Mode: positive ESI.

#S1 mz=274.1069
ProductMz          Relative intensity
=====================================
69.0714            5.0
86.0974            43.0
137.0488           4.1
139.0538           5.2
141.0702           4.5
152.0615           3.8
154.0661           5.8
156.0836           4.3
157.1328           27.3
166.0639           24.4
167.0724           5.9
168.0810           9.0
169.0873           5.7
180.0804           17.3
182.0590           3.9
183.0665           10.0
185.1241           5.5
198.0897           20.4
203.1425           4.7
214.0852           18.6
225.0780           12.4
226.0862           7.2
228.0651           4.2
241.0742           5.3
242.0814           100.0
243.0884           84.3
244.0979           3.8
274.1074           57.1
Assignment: Composition C15H16NO4+; not identified further. Observed at 2.0 min.
Annotated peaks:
  m/z 274.1074 precursor
  m/z 242.0814 C14H12NO3+ (CH4O lost)
  m/z 228.0651 C13H10NO3+ (C2H6O lost)
  m/z 226.0862 C14H12NO2+ (CH4O2 lost)
  m/z 214.0852 C13H12NO2+ (C2H4O2 lost)
  m/z 183.0665 C9H11O4+ (C6H5N lost)
  m/z 180.0804 C13H10N+ (C2H6O4 lost)
  m/z 169.0873 C9H13O3+ (C6H3NO lost)
  m/z 168.0810 C12H10N+ (C3H6O4 lost)
  m/z 154.0661 C11H8N+ (C4H8O4 lost)
  m/z 141.0702 C11H9+ (C4H7NO4 lost)
  m/z 139.0538 C11H7+ (C4H9NO4 lost)

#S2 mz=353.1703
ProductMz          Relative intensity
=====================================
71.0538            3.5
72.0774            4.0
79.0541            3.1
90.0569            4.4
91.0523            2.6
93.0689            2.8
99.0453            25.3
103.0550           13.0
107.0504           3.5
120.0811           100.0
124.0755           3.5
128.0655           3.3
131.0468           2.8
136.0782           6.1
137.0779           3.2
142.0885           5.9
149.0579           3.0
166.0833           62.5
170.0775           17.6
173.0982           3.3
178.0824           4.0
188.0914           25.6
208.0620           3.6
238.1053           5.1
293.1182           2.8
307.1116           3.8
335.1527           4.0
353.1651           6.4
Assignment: Ion C17H25N2O6+, likely [M+H]+ of C17H24N2O6; structure open. Observed at 2.0 min.
Annotated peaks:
  m/z 188.0914 C8H14NO4+ (C9H11NO2 lost)
  m/z 120.0811 C8H10N+
  m/z 103.0550 C8H7+
  m/z 99.0453 C5H7O2+

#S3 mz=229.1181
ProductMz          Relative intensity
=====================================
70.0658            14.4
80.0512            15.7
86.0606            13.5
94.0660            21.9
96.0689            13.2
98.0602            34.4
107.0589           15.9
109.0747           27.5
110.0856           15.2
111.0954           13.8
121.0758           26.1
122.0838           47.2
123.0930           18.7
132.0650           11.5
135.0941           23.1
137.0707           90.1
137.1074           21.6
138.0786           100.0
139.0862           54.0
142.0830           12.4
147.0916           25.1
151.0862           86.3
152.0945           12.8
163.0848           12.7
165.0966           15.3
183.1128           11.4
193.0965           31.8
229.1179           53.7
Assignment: Ion C10H17N2O4+, likely [M+H]+ of C10H16N2O4; structure open. Observed at 1.8 min.
Candidates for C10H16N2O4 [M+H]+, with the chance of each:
  0.19 1-(5,6-dimethylpyrazin-2-yl)butane-1,2,3,4-tetrol, Cc1ncc(C(O)C(O)C(O)CO)nc1C
  0.81 something else
Annotated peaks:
  m/z 229.1179 precursor
  m/z 193.0965 C10H13N2O2+ (2 H2O lost)
  m/z 183.1128 C9H15N2O2+ (CH2O2 lost)
  m/z 151.0862 C8H11N2O+ (C2H6O3 lost)
  m/z 147.0916 C9H11N2+ (CH6O4 lost)
  m/z 139.0862 C7H11N2O+ (C3H6O3 lost)
  m/z 137.1074 C8H13N2+ (C2H4O4 lost)
  m/z 137.0707 C7H9N2O+ (C3H8O3 lost)
  m/z 132.0650 C5H10NO3+ (C5H7NO lost)
  m/z 123.0930 C7H11N2+ (C3H6O4 lost)
  m/z 121.0758 C7H9N2+ (C3H8O4 lost)
  m/z 98.0602 C5H8NO+ (C5H9NO3 lost)
  m/z 94.0660 C6H8N+ (C4H9NO4 lost)
  m/z 86.0606 C4H8NO+ (C6H9NO3 lost)
  m/z 70.0658 C4H8N+ (C6H9NO4 lost)

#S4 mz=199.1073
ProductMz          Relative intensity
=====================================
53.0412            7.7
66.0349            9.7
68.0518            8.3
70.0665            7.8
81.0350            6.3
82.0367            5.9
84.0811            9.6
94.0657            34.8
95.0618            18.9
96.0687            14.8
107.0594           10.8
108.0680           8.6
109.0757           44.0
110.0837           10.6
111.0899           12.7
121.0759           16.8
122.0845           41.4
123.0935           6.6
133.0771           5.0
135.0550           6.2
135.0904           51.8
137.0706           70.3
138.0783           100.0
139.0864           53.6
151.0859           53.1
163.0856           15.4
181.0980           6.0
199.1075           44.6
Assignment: Ion C9H15N2O3+, likely [M+H]+ of C9H14N2O3; structure open. Observed at 1.9 min.
Annotated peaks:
  m/z 199.1075 precursor
  m/z 181.0980 C9H13N2O2+ (H2O lost)
  m/z 163.0856 C9H11N2O+ (2 H2O lost)
  m/z 151.0859 C8H11N2O+ (CH4O2 lost)
  m/z 139.0864 C7H11N2O+ (C2H4O2 lost)
  m/z 137.0706 C7H9N2O+ (C2H6O2 lost)
  m/z 135.0550 C7H7N2O+ (C2H8O2 lost)
  m/z 133.0771 C8H9N2+ (CH6O3 lost)
  m/z 121.0759 C7H9N2+ (C2H6O3 lost)
  m/z 109.0757 C6H9N2+ (C3H6O3 lost)
  m/z 107.0594 C6H7N2+ (C3H8O3 lost)
  m/z 94.0657 C6H8N+ (C3H7NO3 lost)
  m/z 84.0811 C5H10N+ (C4H5NO3 lost)
  m/z 70.0665 C4H8N+ (C5H7NO3 lost)
  m/z 66.0349 C4H4N+ (C5H11NO3 lost)

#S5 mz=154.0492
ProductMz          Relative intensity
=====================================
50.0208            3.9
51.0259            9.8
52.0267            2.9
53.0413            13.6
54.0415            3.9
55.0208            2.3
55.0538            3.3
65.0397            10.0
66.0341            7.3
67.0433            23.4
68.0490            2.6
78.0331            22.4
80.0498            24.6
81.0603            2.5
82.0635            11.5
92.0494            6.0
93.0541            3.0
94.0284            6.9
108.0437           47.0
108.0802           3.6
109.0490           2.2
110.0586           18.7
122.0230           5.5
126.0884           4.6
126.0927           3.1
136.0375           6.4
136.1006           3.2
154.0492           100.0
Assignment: Ion C7H8NO3+, likely [M+H]+ of C7H7NO3; structure open. Class: Pyridines and derivatives. Observed at 1.9 min.
Annotated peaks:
  m/z 154.0492 precursor
  m/z 122.0230 C6H4NO2+ (CH4O lost)
  m/z 108.0437 C6H6NO+ (CH2O2 lost)
  m/z 94.0284 C5H4NO+ (C2H4O2 lost)
  m/z 92.0494 C6H6N+ (CH2O3 lost)
  m/z 80.0498 C5H6N+ (C2H2O3 lost)
  m/z 78.0331 C5H4N+ (C2H4O3 lost)
  m/z 66.0341 C4H4N+ (C3H4O3 lost)
  m/z 65.0397 C5H5+ (C2H3NO3 lost)
  m/z 55.0538 C4H7+ (C3HNO3 lost)

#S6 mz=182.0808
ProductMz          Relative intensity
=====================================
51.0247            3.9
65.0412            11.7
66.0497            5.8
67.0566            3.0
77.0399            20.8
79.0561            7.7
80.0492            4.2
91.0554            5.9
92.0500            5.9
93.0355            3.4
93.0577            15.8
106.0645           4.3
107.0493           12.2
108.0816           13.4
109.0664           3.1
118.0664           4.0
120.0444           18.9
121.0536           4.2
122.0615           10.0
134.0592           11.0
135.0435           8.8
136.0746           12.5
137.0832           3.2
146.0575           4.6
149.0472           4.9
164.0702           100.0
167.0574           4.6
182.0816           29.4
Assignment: Composition C9H12NO3+; not identified further. Observed at 2.0 min.
Annotated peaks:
  m/z 182.0816 precursor
  m/z 164.0702 C9H10NO2+ (H2O lost)
  m/z 136.0746 C8H10NO+ (CH2O2 lost)
  m/z 135.0435 C8H7O2+ (CH5NO lost)
  m/z 134.0592 C8H8NO+ (CH4O2 lost)
  m/z 120.0444 C7H6NO+ (C2H6O2 lost)
  m/z 108.0816 C7H10N+ (C2H2O3 lost)
  m/z 107.0493 C7H7O+ (C2H5NO2 lost)
  m/z 106.0645 C7H8N+ (C2H4O3 lost)
  m/z 92.0500 C6H6N+ (C3H6O3 lost)
  m/z 91.0554 C7H7+ (C2H5NO3 lost)
  m/z 80.0492 C5H6N+ (C4H6O3 lost)
  m/z 77.0399 C6H5+ (C3H7NO3 lost)

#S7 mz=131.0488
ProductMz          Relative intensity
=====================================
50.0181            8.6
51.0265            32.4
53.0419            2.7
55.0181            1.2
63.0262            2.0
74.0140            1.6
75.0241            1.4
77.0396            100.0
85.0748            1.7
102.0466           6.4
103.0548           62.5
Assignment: Composition C9H7O+; not identified further. Observed at 2.0 min.
Annotated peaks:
  m/z 103.0548 C8H7+ (CO lost)
  m/z 77.0396 C6H5+ (C3H2O lost)

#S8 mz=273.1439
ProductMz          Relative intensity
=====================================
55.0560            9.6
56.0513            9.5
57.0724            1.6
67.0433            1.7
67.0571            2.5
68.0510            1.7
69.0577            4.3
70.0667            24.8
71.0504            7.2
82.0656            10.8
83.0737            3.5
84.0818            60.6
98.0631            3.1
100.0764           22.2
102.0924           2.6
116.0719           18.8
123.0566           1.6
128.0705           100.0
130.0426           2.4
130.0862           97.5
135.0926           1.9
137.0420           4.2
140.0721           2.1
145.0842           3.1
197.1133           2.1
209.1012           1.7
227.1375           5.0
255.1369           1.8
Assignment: Ion C12H21N2O5+, likely [M+H]+ of C12H20N2O5; structure open. Class: Carboxylic acids and derivatives. Observed at 1.7 min.
Annotated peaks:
  m/z 227.1375 C11H19N2O3+ (CH2O2 lost)
  m/z 130.0862 C6H12NO2+ (C6H9NO3 lost)
  m/z 128.0705 C6H10NO2+ (C6H11NO3 lost)
  m/z 116.0719 C5H10NO2+ (C7H11NO3 lost)
  m/z 100.0764 C5H10NO+ (C7H11NO4 lost)
  m/z 84.0818 C5H10N+ (C7H11NO5 lost)
  m/z 82.0656 C5H8N+ (C7H13NO5 lost)
  m/z 71.0504 C4H7O+

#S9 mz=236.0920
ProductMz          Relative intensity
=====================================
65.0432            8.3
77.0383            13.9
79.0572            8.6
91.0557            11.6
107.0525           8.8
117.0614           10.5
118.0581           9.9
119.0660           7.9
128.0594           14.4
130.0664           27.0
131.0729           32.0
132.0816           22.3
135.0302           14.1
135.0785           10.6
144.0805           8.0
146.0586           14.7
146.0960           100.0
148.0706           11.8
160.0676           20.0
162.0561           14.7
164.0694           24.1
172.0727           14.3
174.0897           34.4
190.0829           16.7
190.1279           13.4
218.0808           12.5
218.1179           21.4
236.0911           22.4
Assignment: Ion C12H14NO4+, likely [M+H]+ of C12H13NO4; structure open. Observed at 1.9 min.
Annotated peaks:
  m/z 236.0911 precursor
  m/z 218.0808 C12H12NO3+ (H2O lost)
  m/z 164.0694 C9H10NO2+ (C3H4O2 lost)
  m/z 162.0561 C9H8NO2+ (C3H6O2 lost)
  m/z 146.0960 C10H12N+ (C2H2O4 lost)
  m/z 144.0805 C10H10N+ (C2H4O4 lost)
  m/z 132.0816 C9H10N+ (C3H4O4 lost)
  m/z 130.0664 C9H8N+ (C3H6O4 lost)
  m/z 77.0383 C6H5+ (C6H9NO4 lost)

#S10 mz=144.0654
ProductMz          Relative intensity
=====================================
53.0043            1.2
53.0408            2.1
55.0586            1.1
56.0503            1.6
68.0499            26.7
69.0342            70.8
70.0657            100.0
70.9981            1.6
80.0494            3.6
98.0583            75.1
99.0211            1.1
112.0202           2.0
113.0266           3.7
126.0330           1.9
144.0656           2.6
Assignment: Composition C6H10NO3+; not identified further. Observed at 1.8 min.
Candidates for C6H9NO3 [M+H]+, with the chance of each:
  0.18 2-(2-methylprop-2-enoylamino)acetic acid, C=C(C)C(=O)NCC(=O)O
  0.08 2-Butenoylglycine, CC=CC(=O)NCC(=O)O
  0.74 something else
Annotated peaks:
  m/z 144.0656 precursor
  m/z 70.0657 C4H8N+ (C2H2O3 lost)
  m/z 69.0342 C4H5O+ (C2H5NO2 lost)
  m/z 68.0499 C4H6N+ (C2H4O3 lost)

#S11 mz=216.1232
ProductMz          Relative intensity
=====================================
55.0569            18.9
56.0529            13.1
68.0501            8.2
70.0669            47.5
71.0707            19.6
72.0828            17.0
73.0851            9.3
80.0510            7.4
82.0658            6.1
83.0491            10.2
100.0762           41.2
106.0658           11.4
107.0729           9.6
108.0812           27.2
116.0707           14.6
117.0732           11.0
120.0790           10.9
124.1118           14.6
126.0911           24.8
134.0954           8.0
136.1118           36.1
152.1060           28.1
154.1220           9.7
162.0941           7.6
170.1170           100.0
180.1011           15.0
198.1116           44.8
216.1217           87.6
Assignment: Ion C10H18NO4+, likely [M+H]+ of C10H17NO4; structure open. Observed at 1.7 min.
Annotated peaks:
  m/z 216.1217 precursor
  m/z 198.1116 C10H16NO3+ (H2O lost)
  m/z 180.1011 C10H14NO2+ (2 H2O lost)
  m/z 170.1170 C9H16NO2+ (CH2O2 lost)
  m/z 154.1220 C9H16NO+ (CH2O3 lost)
  m/z 152.1060 C9H14NO+ (CH2O2 + H2O lost)
  m/z 136.1118 C9H14N+ (CH4O4 lost)
  m/z 134.0954 C9H12N+ (CH6O4 lost)
  m/z 126.0911 C7H12NO+ (C3H6O3 lost)
  m/z 124.1118 C8H14N+ (C2H4O4 lost)
  m/z 116.0707 C5H10NO2+ (C5H8O2 lost)
  m/z 108.0812 C7H10N+ (C3H8O4 lost)
  m/z 106.0658 C7H8N+ (C3H10O4 lost)
  m/z 100.0762 C5H10NO+ (C5H8O3 lost)
  m/z 83.0491 C5H7O+ (C5H11NO3 lost)
  m/z 82.0658 C5H8N+ (C5H10O4 lost)
  m/z 68.0501 C4H6N+ (C6H12O4 lost)

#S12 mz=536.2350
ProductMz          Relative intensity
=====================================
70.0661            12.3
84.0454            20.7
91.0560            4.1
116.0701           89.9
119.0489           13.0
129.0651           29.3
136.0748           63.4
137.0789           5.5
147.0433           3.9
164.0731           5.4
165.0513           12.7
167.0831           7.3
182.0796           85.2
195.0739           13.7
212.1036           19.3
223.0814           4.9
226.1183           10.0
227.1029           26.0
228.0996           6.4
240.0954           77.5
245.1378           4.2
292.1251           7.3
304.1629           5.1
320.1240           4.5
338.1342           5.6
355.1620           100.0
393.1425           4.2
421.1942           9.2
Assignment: Ion C24H34N5O9+, likely [M+H]+ of C24H33N5O9; structure open. Observed at 1.8 min.
Annotated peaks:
  m/z 355.1620 C15H23N4O6+ (C9H11NO3 lost)
  m/z 338.1342 C15H20N3O6+ (C9H14N2O3 lost)
  m/z 320.1240 C15H18N3O5+
  m/z 304.1629 C11H22N5O5+
  m/z 292.1251 C9H18N5O6+
  m/z 245.1378 C12H21O5+
  m/z 227.1029 C10H15N2O4+
  m/z 226.1183 C10H16N3O3+
  m/z 212.1036 C9H14N3O3+
  m/z 165.0513 C4H9N2O5+
  m/z 129.0651 C5H9N2O2+
  m/z 119.0489 C8H7O+
  m/z 116.0701 C5H10NO2+
  m/z 84.0454 C4H6NO+
  m/z 70.0661 C4H8N+

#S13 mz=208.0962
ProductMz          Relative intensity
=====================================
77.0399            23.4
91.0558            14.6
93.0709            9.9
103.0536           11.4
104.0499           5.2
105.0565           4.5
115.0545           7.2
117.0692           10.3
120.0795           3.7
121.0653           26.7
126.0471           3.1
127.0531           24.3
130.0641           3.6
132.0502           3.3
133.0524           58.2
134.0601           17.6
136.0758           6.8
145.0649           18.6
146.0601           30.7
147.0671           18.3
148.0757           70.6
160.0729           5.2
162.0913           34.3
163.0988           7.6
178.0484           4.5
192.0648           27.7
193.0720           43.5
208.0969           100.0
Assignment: Composition C11H14NO3+; not identified further. Observed at 1.9 min.
Annotated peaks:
  m/z 208.0969 precursor
  m/z 192.0648 C10H10NO3+ (CH4 lost)
  m/z 162.0913 C10H12NO+ (CH2O2 lost)
  m/z 148.0757 C9H10NO+ (C2H4O2 lost)
  m/z 146.0601 C9H8NO+ (C2H6O2 lost)
  m/z 145.0649 C10H9O+ (CH5NO2 lost)
  m/z 136.0758 C8H10NO+ (C3H4O2 lost)
  m/z 134.0601 C8H8NO+ (C3H6O2 lost)
  m/z 130.0641 C9H8N+ (C2H6O3 lost)
  m/z 127.0531 C10H7+ (CH7NO3 lost)
  m/z 121.0653 C8H9O+ (C3H5NO2 lost)
  m/z 117.0692 C9H9+ (C2H5NO3 lost)
  m/z 115.0545 C9H7+ (C2H7NO3 lost)
  m/z 104.0499 C7H6N+ (C4H8O3 lost)
  m/z 103.0536 C8H7+ (C3H7NO3 lost)
  m/z 93.0709 C7H9+ (C4H5NO3 lost)
  m/z 77.0399 C6H5+ (C5H9NO3 lost)

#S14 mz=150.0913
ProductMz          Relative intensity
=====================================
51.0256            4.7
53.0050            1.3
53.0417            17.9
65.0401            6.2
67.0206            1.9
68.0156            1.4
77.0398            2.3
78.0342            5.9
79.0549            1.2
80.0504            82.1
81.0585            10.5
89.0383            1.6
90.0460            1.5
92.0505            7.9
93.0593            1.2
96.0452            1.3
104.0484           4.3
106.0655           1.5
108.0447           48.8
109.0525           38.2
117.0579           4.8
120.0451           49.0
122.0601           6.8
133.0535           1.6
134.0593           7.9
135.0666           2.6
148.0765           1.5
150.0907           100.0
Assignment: Composition C9H12NO+; not identified further. Observed at 1.7 min.
Annotated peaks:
  m/z 150.0907 precursor
  m/z 134.0593 C8H8NO+ (CH4 lost)
  m/z 122.0601 C7H8NO+ (C2H4 lost)
  m/z 120.0451 C7H6NO+ (C2H6 lost)
  m/z 108.0447 C6H6NO+ (C3H6 lost)
  m/z 104.0484 C7H6N+ (C2H6O lost)
  m/z 92.0505 C6H6N+ (C3H6O lost)
  m/z 80.0504 C5H6N+ (C4H6O lost)
  m/z 78.0342 C5H4N+ (C4H8O lost)

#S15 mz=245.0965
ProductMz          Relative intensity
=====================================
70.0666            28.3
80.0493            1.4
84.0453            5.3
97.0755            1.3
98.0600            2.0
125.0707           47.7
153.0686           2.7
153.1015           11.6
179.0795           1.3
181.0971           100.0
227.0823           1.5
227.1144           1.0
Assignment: Ion C10H17N2O3S+, likely [M+H]+ of C10H16N2O3S; structure open. Observed at 1.8 min.
Candidates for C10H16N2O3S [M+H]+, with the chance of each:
  0.49 Cyclo(L-Pro-OMet), C[S+]([O-])CCC1NC(=O)C2CCCN2C1=O
  0.51 something else
Annotated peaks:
  m/z 181.0971 C9H13N2O2+ (CH4OS lost)
  m/z 153.1015 C8H13N2O+ (C2H4O2S lost)
  m/z 125.0707 C6H9N2O+ (C4H8O2S lost)
  m/z 84.0453 C4H6NO+ (C6H11NO2S lost)

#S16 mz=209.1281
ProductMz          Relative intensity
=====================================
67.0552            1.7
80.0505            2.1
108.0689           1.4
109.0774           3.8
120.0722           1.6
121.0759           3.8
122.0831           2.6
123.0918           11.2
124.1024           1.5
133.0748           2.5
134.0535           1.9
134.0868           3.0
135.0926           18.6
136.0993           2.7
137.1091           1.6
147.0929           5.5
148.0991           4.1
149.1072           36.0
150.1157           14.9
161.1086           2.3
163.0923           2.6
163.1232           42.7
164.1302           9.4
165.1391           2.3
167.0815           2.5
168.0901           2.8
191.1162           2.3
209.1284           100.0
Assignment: Composition C11H17N2O2+; not identified further. Observed at 1.8 min.
Annotated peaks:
  m/z 209.1284 precursor
  m/z 167.0815 C8H11N2O2+ (C3H6 lost)
  m/z 165.1391 C10H17N2+ (CO2 lost)
  m/z 163.1232 C10H15N2+ (CH2O2 lost)
  m/z 161.1086 C10H13N2+ (CH4O2 lost)
  m/z 149.1072 C9H13N2+ (C2H4O2 lost)
  m/z 147.0929 C9H11N2+ (C2H6O2 lost)
  m/z 135.0926 C8H11N2+ (C3H6O2 lost)
  m/z 123.0918 C7H11N2+ (C4H6O2 lost)
  m/z 121.0759 C7H9N2+ (C4H8O2 lost)
  m/z 80.0505 C5H6N+ (C6H11NO2 lost)

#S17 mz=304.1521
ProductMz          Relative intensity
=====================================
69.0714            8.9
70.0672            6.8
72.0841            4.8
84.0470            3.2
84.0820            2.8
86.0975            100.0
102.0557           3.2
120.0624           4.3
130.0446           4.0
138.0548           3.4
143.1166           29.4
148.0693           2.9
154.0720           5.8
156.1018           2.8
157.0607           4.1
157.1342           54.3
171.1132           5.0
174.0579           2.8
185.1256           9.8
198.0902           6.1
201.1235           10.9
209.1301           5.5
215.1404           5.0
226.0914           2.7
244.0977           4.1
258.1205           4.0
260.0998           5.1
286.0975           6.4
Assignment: Ion C12H22N3O6+, likely [M+H]+ of C12H21N3O6; structure open. Observed at 1.9 min.
Candidates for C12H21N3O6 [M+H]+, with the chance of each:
  0.10 Gly-Ile-Asp, CCC(C)C(NC(=O)CN)C(=O)NC(CC(=O)O)C(=O)O
  0.06 Gly-Leu-Asp, CC(C)CC(NC(=O)CN)C(=O)NC(CC(=O)O)C(=O)O
  0.84 something else
Annotated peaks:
  m/z 215.1404 C10H19N2O3+ (C2H3NO3 lost)
  m/z 209.1301 C11H17N2O2+ (CH5NO4 lost)
  m/z 201.1235 C9H17N2O3+ (C3H5NO3 lost)
  m/z 171.1132 C8H15N2O2+ (C4H7NO4 lost)
  m/z 157.1342 C8H17N2O+ (C4H5NO5 lost)
  m/z 157.0607 C6H9N2O3+ (C6H13NO3 lost)
  m/z 154.0720 C4H12NO5+ (C8H10N2O lost)
  m/z 86.0975 C5H12N+

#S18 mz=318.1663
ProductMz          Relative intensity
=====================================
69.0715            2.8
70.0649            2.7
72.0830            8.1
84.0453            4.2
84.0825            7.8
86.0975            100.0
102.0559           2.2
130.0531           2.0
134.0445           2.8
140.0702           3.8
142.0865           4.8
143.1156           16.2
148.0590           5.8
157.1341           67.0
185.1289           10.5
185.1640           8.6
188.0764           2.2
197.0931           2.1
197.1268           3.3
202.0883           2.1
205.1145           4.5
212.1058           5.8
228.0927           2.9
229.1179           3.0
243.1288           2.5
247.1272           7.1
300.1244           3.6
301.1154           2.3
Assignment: Ion C13H24N3O6+, likely [M+H]+ of C13H23N3O6; structure open. Observed at 1.9 min.
Annotated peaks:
  m/z 247.1272 C10H19N2O5+ (C3H5NO lost)
  m/z 185.1640 C10H21N2O+ (C3H3NO5 lost)
  m/z 185.1289 C9H17N2O2+ (C4H7NO4 lost)
  m/z 157.1341 C8H17N2O+ (C5H7NO5 lost)
  m/z 142.0865 C7H12NO2+ (C6H12N2O4 lost)
  m/z 86.0975 C5H12N+
  m/z 84.0453 C4H6NO+

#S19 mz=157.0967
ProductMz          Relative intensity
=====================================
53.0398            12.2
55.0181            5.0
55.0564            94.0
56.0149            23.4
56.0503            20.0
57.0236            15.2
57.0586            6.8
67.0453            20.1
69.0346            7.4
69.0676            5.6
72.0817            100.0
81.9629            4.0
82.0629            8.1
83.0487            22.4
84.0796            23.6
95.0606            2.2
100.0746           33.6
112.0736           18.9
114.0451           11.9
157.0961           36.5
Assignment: Ion C7H13N2O2+, likely [M+H]+ of C7H12N2O2; structure open. Observed at 1.9 min.
Candidates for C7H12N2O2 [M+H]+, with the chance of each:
  0.05 3,5,5-trimethyl-1,3-diazinane-2,4-dione, CN1C(=O)NCC(C)(C)C1=O
  0.05 3-methyl-5-propan-2-ylimidazolidine-2,4-dione, CC(C)C1NC(=O)N(C)C1=O
  0.04 1,6,6-trimethyl-1,3-diazinane-2,4-dione, CN1C(=O)NC(=O)CC1(C)C
  0.86 something else
Annotated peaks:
  m/z 157.0961 precursor
  m/z 100.0746 C5H10NO+ (C2H3NO lost)
  m/z 84.0796 C5H10N+ (C2H3NO2 lost)
  m/z 83.0487 C5H7O+ (C2H6N2O lost)
  m/z 72.0817 C4H10N+ (C3H3NO2 lost)
  m/z 69.0346 C4H5O+ (C3H8N2O lost)
  m/z 56.0503 C3H6N+ (C4H7NO2 lost)
  m/z 55.0181 C3H3O+ (C4H10N2O lost)
  m/z 53.0398 C4H5+ (C3H8N2O2 lost)

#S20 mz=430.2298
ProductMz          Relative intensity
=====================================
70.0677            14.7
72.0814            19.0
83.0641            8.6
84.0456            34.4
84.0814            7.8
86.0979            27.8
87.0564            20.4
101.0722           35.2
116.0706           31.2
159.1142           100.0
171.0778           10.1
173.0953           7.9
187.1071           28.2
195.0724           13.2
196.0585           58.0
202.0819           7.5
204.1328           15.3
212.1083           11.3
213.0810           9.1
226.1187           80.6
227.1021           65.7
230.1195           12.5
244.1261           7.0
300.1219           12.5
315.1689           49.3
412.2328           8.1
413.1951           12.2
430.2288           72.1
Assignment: Ion C18H32N5O7+, likely [M+H]+ of C18H31N5O7; structure open. Observed at 1.9 min.
Annotated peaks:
  m/z 430.2288 precursor
  m/z 244.1261 C5H18N5O6+ (C13H14O lost)
  m/z 230.1195 C14H16NO2+
  m/z 227.1021 C10H15N2O4+
  m/z 226.1187 C10H16N3O3+
  m/z 212.1083 C14H14NO+
  m/z 204.1328 C8H18N3O3+
  m/z 202.0819 C7H12N3O4+
  m/z 195.0724 C4H11N4O5+
  m/z 187.1071 C8H15N2O3+
  m/z 173.0953 C12H13O+
  m/z 171.0778 C7H11N2O3+
  m/z 159.1142 C7H15N2O2+
  m/z 116.0706 C5H10NO2+
  m/z 101.0722 C4H9N2O+
  m/z 87.0564 C3H7N2O+
  m/z 84.0814 C5H10N+
  m/z 84.0456 C4H6NO+
  m/z 72.0814 C4H10N+

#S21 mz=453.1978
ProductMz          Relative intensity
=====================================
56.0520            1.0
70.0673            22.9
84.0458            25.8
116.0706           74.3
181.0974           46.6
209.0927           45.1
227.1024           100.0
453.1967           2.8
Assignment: Composition C20H29N4O8+; not identified further. Observed at 2.0 min.
Annotated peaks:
  m/z 453.1967 precursor
  m/z 227.1024 C10H15N2O4+
  m/z 209.0927 C10H13N2O3+
  m/z 181.0974 C9H13N2O2+
  m/z 116.0706 C5H10NO2+

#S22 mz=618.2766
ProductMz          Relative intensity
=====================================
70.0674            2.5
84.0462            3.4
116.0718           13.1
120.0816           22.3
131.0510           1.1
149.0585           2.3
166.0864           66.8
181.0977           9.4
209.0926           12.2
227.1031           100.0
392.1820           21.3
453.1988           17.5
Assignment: Ion C29H40N5O10+, likely [M+H]+ of C29H39N5O10; structure open. Observed at 2.0 min.
Candidates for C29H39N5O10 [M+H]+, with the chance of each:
  0.17 NC(CCC(=O)O)C(=O)N1CCCC1C(=O)N1CCCC1C(=O)NC(CCC(=O)O)C(=O)NC(Cc1ccccc1)C(=O)O (in silico)
  0.83 something else
Annotated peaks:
  m/z 392.1820 C19H26N3O6+
  m/z 227.1031 C10H15N2O4+
  m/z 209.0926 C10H13N2O3+
  m/z 181.0977 C9H13N2O2+
  m/z 166.0864 C9H12NO2+
  m/z 120.0816 C8H10N+
  m/z 116.0718 C5H10NO2+

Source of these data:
Source given for the study: vinegar
MS platform: Agilent 5977B,  TripleTOF5600
Material: commercial vinegar
Project: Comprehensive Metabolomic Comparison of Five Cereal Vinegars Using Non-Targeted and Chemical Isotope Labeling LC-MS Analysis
Keywords: GC-MS, LC-MS
